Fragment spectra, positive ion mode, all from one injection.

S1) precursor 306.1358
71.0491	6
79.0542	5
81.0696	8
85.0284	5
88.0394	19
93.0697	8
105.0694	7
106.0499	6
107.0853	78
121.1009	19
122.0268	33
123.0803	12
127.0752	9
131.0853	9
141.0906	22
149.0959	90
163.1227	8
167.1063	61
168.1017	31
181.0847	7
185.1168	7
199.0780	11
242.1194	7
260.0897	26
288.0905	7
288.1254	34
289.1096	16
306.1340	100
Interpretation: No annotation. Elutes at 9.0 min.

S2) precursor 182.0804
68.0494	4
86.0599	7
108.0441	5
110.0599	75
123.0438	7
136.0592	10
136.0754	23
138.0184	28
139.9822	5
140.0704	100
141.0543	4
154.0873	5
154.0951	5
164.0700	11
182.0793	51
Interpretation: Unassigned. Elutes at 8.8 min.

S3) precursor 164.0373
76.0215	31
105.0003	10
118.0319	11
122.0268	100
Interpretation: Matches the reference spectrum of N-acetyl-l-cysteine. Formula C5H9NO3S, ion [M+H]+, structure CC(O)=NC(CS)C(=O)O. Compound class: Organic acids and derivatives > Carboxylic acids and derivatives. Elutes at 8.8 min.
Assigned peaks: 122.0268 = C3H8NO2S+ loss of C2H2O | 118.0319 = C4H8NOS+ loss of CH2O2 | 105.0003 = C3H5O2S+ loss of C2H5NO | 76.0215 = C2H6NS+ loss of C3H4O3

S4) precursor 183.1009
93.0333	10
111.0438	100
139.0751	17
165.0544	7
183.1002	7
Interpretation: Ion C10H15O3+, likely [M+H]+ of C10H14O3; structure open. Confidence 0.94. Elutes at 9.0 min.
Assigned peaks: 183.1002 = precursor | 139.0751 = C8H11O2+ loss of C2H4O | 111.0438 = C6H7O2+ loss of C4H8O | 93.0333 = C6H5O+ loss of C4H10O2

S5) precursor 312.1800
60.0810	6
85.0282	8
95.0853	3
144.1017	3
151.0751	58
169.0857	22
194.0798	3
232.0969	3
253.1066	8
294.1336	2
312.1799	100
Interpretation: Ion formula C16H26NO5+; adduct and structure open. Class: Fatty Acyls. Confidence 0.97. Elutes at 8.9 min.
Assigned peaks: 312.1799 = precursor | 253.1066 = C13H17O5+ loss of C3H9N | 232.0969 = C13H14NO3+ loss of C3H12O2 | 169.0857 = C9H13O3+ loss of C7H13NO2 | 151.0751 = C9H11O2+ loss of C7H15NO3 | 144.1017 = C7H14NO2+ loss of C9H12O3 | 95.0853 = C7H11+ | 85.0282 = C4H5O2+ | 60.0810 = C3H10N+

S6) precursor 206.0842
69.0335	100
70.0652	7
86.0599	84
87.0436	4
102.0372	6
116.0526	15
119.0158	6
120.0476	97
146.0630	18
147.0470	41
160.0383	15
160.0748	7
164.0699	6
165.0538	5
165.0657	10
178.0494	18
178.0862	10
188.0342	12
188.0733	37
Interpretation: No annotation. Elutes at 9.0 min.

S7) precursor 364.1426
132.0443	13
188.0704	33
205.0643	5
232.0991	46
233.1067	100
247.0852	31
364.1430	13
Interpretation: Ion C24H18N3O+, likely [M+H]+ of C24H17N3O; structure open. Class: Indoles and derivatives. Confidence 0.96. Elutes at 9.1 min.
Assigned peaks: 364.1430 = precursor | 247.0852 = C16H11N2O+ loss of C8H7N | 233.1067 = C16H13N2+ loss of C8H5NO | 232.0991 = C16H12N2+• | 205.0643 = C15H9O+ loss of C9H9N3 | 132.0443 = C8H6NO+

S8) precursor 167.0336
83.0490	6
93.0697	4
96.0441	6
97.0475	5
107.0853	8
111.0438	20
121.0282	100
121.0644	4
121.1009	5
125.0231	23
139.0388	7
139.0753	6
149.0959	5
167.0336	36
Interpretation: Ion formula C8H7O4+; adduct and structure open. Confidence 1.00. Elutes at 9.0 min.
Assigned peaks: 167.0336 = precursor | 139.0388 = C7H7O3+ loss of CO | 125.0231 = C6H5O3+ loss of C2H2O | 121.0282 = C7H5O2+ loss of CH2O2 | 111.0438 = C6H7O2+ loss of C2O2 | 83.0490 = C5H7O+ loss of C3O3

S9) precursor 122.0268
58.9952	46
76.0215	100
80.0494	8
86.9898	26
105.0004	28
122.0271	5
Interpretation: Cysteine, C3H7NO2S, [M+H]+, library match (level 2). SMILES NC(CS)C(=O)O. Class: Organic acids and derivatives > Carboxylic acids and derivatives. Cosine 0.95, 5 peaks. Possibly an in-source product of S3. Elutes at 8.8 min.
Assigned peaks: 122.0271 = precursor | 105.0004 = C3H5O2S+ loss of NH3 | 86.9898 = C3H3OS+ loss of H2O + NH3 | 76.0215 = C2H6NS+ loss of CH2O2 | 58.9952 = C2H3S+ loss of CH5NO2

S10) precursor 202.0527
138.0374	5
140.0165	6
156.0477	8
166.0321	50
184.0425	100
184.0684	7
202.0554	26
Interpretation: Ion C8H12NO3S+, likely [M+H]+ of C8H11NO3S; structure open. Confidence 0.95. Elutes at 8.9 min.
Assigned peaks: 184.0425 = C8H10NO2S+ loss of H2O | 166.0321 = C8H8NOS+ loss of 2 H2O | 156.0477 = C7H10NOS+ loss of CH2O2 | 140.0165 = C6H6NOS+ loss of C2H6O2 | 138.0374 = C7H8NS+ loss of CH2O2 + H2O

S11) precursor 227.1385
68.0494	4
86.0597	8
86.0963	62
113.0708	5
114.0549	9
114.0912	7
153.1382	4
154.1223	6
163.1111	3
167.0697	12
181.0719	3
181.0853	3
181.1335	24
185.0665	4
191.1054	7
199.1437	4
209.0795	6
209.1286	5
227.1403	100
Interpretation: No confident match or formula. Elutes at 8.9 min.

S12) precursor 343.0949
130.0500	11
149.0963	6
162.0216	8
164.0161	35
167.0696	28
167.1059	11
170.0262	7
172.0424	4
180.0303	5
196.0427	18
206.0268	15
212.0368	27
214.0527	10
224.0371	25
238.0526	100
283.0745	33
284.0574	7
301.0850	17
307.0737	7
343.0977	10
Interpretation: Ion C14H19N2O6S+, likely [M+H]+ of C14H18N2O6S; structure open. Class: Carboxylic acids and derivatives. Confidence 0.98. Elutes at 9.0 min.
Assigned peaks: 343.0977 = precursor | 307.0737 = C14H15N2O4S+ loss of 2 H2O | 301.0850 = C12H17N2O5S+ loss of C2H2O | 284.0574 = C12H14NO5S+ loss of C2H5NO | 283.0745 = C12H15N2O4S+ loss of C2H4O2 | 238.0526 = C11H12NO3S+ loss of C3H7NO3 | 224.0371 = C10H10NO3S+ loss of C4H9NO3 | 214.0527 = C9H12NO3S+ loss of C5H7NO3 | 212.0368 = C9H10NO3S+ loss of C5H9NO3 | 206.0268 = C10H8NO2S+ loss of C4H11NO4 | 196.0427 = C9H10NO2S+ loss of C5H9NO4 | 172.0424 = C7H10NO2S+ loss of C7H9NO4 | 170.0262 = C7H8NO2S+ loss of C7H11NO4 | 167.1059 = C10H15O2+ loss of C4H4N2O4S | 167.0696 = C9H11O3+ loss of C5H8N2O3S | 164.0161 = C8H6NOS+ loss of C6H13NO5 | 162.0216 = C5H8NO3S+ loss of C9H11NO3 | 149.0963 = C10H13O+ loss of C4H6N2O5S | 130.0500 = C5H8NO3+

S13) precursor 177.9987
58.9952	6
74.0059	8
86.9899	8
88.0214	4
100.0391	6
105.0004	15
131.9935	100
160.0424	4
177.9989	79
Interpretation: Ion formula C5H8NO2S2+; adduct and structure open. Class: Carboxylic acids and derivatives. Confidence 0.99. Elutes at 8.8 min.
Assigned peaks: 177.9989 = precursor | 131.9935 = C4H6NS2+ loss of CH2O2 | 105.0004 = C3H5O2S+ loss of C2H3NS | 100.0391 = C4H6NO2+ loss of CH2S2 | 88.0214 = C3H6NS+ loss of C2H2O2S | 86.9899 = C3H3OS+ loss of C2H5NOS | 74.0059 = C2H4NS+ loss of C3H4O2S | 58.9952 = C2H3S+ loss of C3H5NO2S

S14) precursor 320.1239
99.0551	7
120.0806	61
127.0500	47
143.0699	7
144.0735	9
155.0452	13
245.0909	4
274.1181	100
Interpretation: Ion C15H18N3O5+, likely [M+H]+ of C15H17N3O5; structure open. Class: Carboxylic acids and derivatives. Confidence 0.99. Elutes at 8.8 min.
Candidates for C15H17N3O5 [M+H]+, with the chance of each: CN1CC(=O)N(CC(=O)NC(Cc2ccccc2)C(=O)O)C1=O: 45% | not listed: 55%
Assigned peaks: 274.1181 = C14H16N3O3+ loss of CH2O2 | 245.0909 = C13H13N2O3+ loss of C2H5NO2 | 155.0452 = C6H7N2O3+ loss of C9H11NO2 | 143.0699 = C7H11O3+ loss of C8H7N3O2 | 127.0500 = C5H7N2O2+ loss of C10H11NO3 | 120.0806 = C8H10N+ | 99.0551 = C4H7N2O+

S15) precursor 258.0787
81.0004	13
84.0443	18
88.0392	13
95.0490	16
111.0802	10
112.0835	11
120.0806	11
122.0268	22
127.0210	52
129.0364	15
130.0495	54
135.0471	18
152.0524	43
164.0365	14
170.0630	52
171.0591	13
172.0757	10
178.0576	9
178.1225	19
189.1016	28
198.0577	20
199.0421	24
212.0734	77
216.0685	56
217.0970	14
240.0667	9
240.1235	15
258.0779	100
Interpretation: Ion C11H16NO4S+, likely [M+H]+ of C11H15NO4S; structure open. Class: Carboxylic acids and derivatives. Confidence 0.92. Elutes at 8.8 min.
Candidates for C11H15NO4S [M+H]+, with the chance of each: CC(=O)NC(CSCC1CC=CC1=O)C(=O)O: 13% | CC(=O)NC(CSCCc1ccco1)C(=O)O (in silico): 9% | CC(=O)NC(CSC1CCC=CC1=O)C(=O)O (in silico): 3% | not listed: 75%
Assigned peaks: 258.0779 = precursor | 216.0685 = C9H14NO3S+ loss of C2H2O | 212.0734 = C10H14NO2S+ loss of CH2O2 | 199.0421 = C9H11O3S+ loss of C2H5NO | 198.0577 = C9H12NO2S+ loss of C2H4O2 | 178.1225 = C11H16NO+ loss of SO3 | 172.0757 = C11H10NO+ loss of H6O3S | 170.0630 = C8H12NOS+ loss of C3H4O3 | 164.0365 = C5H10NO3S+ loss of C6H6O | 152.0524 = C8H10NS+ loss of C3H6O4 | 135.0471 = C5H11O2S+ loss of C6H5NO2 | 130.0495 = C5H8NO3+ loss of C6H8OS | 129.0364 = C6H9OS+ loss of C5H7NO3 | 127.0210 = C6H7OS+ loss of C5H9NO3 | 122.0268 = C3H8NO2S+ loss of C8H8O2 | 120.0806 = C8H10N+ loss of C3H6O4S | 111.0802 = C7H11O+ loss of C4H5NO3S | 95.0490 = C6H7O+ loss of C5H9NO3S | 88.0392 = C3H6NO2+ loss of C8H10O2S | 84.0443 = C4H6NO+ loss of C7H10O3S | 81.0004 = CH5O2S+ loss of C10H11NO2

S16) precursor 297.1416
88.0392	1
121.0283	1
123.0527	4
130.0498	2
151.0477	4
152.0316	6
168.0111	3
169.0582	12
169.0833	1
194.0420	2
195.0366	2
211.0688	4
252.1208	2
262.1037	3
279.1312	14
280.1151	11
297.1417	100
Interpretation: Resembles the [M+Na]+ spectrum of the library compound (CCCC(=O)NC(CCC(N)=O)C(=O)O, m/z 239.1002); the precursor differs by +C3H6O. (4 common, 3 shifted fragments) Formula C12H22N2O5, [M+Na]+. The scaffold is a hypothesis. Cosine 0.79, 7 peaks. Elutes at 8.8 min.
Assigned peaks: 297.1417 = precursor | 280.1151 = C12H19NNaO5+ loss of NH3 | 279.1312 = C12H20N2NaO4+ loss of H2O | 252.1208 = C11H19NNaO4+ loss of CH3NO | 169.0582 = C5H10N2NaO3+ loss of C7H12O2 | 152.0316 = C5H7NNaO3+ loss of C7H15NO2 | 151.0477 = C5H8N2NaO2+ loss of C7H14O3 | 123.0527 = C4H8N2NaO+ loss of C8H14O4

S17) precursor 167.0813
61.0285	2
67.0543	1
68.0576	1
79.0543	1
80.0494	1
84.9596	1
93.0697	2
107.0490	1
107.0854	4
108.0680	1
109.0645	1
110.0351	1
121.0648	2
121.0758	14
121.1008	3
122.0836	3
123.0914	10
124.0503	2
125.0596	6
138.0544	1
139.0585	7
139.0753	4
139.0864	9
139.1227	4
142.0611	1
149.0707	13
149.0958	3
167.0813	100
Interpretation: Ion C8H11N2O2+, likely [M+H]+ of C8H10N2O2; structure open. Confidence 0.94. Elutes at 8.8 min.
Assigned peaks: 167.0813 = precursor | 149.0707 = C8H9N2O+ loss of H2O | 139.0864 = C7H11N2O+ loss of CO | 138.0544 = C7H8NO2+ loss of CH3N | 125.0596 = C7H9O2+ loss of CH2N2 | 123.0914 = C7H11N2+ loss of CO2 | 122.0836 = C7H10N2+• | 121.0758 = C7H9N2+ loss of CH2O2 | 109.0645 = C7H9O+ loss of CH2N2O | 107.0490 = C7H7O+ loss of CH4N2O | 93.0697 = C7H9+ loss of CH2N2O2 | 80.0494 = C5H6N+ loss of C3H5NO2 | 79.0543 = C6H7+ loss of C2H4N2O2 | 67.0543 = C5H7+ loss of C3H4N2O2 | 61.0285 = C2H5O2+ loss of C6H6N2

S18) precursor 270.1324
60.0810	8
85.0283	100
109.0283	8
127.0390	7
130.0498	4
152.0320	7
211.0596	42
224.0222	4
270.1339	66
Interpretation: Ion formula C13H20NO5+; adduct and structure open. Confidence 0.99. Elutes at 8.9 min.
Assigned peaks: 270.1339 = precursor | 211.0596 = C10H11O5+ loss of C3H9N | 130.0498 = C5H8NO3+ loss of C8H12O2 | 127.0390 = C6H7O3+ loss of C7H13NO2 | 109.0283 = C6H5O2+ loss of C7H15NO3 | 85.0283 = C4H5O2+ loss of C9H15NO3 | 60.0810 = C3H10N+

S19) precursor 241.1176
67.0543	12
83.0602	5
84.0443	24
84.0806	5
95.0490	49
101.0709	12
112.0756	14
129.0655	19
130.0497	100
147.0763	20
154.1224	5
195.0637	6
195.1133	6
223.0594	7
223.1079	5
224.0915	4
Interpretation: Level 3: C11H16N2O4 | [M+H]+ | CC=CC=CC(=O)NC(CCC(N)=O)C(=O)O or isomer. Elutes at 8.8 min.
Assigned peaks: 224.0915 = C11H14NO4+ loss of NH3 | 195.1133 = C10H15N2O2+ loss of CH2O2 | 147.0763 = C5H11N2O3+ loss of C6H6O | 130.0497 = C5H8NO3+ loss of C6H9NO | 129.0655 = C5H9N2O2+ loss of C6H8O2 | 112.0756 = C6H10NO+ loss of C5H7NO3 | 101.0709 = C4H9N2O+ loss of C7H8O3 | 95.0490 = C6H7O+ loss of C5H10N2O3 | 84.0443 = C4H6NO+ loss of C7H11NO3 | 83.0602 = C4H7N2+ loss of C7H10O4 | 67.0543 = C5H7+ loss of C6H10N2O4

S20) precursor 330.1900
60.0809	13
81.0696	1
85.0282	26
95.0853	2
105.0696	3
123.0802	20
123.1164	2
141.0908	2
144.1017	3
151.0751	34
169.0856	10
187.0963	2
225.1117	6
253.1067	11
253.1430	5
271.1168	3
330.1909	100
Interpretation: Level 3: CAR 9:2;O2 | C16H27NO6 | [M+H]+. Elutes at 9.1 min.
Assigned peaks: 330.1909 = precursor | 271.1168 = C13H19O6+ loss of C3H9N | 253.1430 = C14H21O4+ loss of C2H7NO2 | 253.1067 = C13H17O5+ loss of C3H11NO | 225.1117 = C12H17O4+ loss of C4H11NO2 | 187.0963 = C9H15O4+ loss of C7H13NO2 | 169.0856 = C9H13O3+ loss of C7H15NO3 | 151.0751 = C9H11O2+ loss of C7H17NO4 | 144.1017 = C7H14NO2+ loss of C9H14O4 | 141.0908 = C8H13O2+ loss of C8H15NO4 | 123.1164 = C9H15+ | 123.0802 = C8H11O+ | 105.0696 = C8H9+ | 95.0853 = C7H11+ | 85.0282 = C4H5O2+ | 81.0696 = C6H9+ | 60.0809 = C3H10N+

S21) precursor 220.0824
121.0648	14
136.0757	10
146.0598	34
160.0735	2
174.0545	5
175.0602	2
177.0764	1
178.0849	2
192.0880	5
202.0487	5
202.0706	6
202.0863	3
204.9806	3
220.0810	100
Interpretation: Unknown. Elutes at 8.9 min.

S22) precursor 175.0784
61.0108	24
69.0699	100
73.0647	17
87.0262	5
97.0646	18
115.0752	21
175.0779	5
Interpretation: Ion formula C8H15O2S+; adduct and structure open. Confidence 0.94. Elutes at 8.9 min.
Assigned peaks: 175.0779 = precursor | 115.0752 = C6H11O2+ loss of C2H4S | 97.0646 = C6H9O+ loss of C2H6OS | 87.0262 = C4H7S+ loss of C4H8O2 | 73.0647 = C4H9O+ loss of C4H6OS | 69.0699 = C5H9+ loss of C3H6O2S | 61.0108 = C2H5S+ loss of C6H10O2

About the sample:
Organism: Homo sapiens
Treatment: smokers
Method: LC-MS/MS positive, data-dependent MS2 setting IE2
Material: urine
Title: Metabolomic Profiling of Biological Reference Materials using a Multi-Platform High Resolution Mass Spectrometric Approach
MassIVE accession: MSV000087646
